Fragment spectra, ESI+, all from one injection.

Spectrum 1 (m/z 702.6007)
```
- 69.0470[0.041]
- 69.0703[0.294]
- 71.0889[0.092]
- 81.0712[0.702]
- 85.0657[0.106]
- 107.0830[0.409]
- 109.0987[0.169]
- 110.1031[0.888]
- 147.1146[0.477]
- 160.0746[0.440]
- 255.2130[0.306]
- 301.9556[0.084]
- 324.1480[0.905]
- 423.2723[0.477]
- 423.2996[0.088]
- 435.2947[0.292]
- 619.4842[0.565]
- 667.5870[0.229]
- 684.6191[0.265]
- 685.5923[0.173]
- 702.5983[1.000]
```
No confident match or formula. Observed at 11.6 min.

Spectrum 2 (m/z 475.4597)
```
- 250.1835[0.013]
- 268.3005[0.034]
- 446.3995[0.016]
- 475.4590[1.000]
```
C29H60N2NaO+; most likely C29H60N2O as [M+Na]+. No structure assigned. Another ion of the same compound would help confirm this. Observed at 11.6 min.
Annotated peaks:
- 268.3005: C18H38N+
- 475.4590: C29H60N2NaO+ precursor

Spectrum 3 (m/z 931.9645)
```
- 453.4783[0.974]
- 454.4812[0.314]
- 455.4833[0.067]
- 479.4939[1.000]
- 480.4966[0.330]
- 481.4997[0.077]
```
No confident match or formula. Observed at 11.8 min.

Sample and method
Organism: Tunicata
Acquired on: 6545 Q-TOF LC/MS
Preparation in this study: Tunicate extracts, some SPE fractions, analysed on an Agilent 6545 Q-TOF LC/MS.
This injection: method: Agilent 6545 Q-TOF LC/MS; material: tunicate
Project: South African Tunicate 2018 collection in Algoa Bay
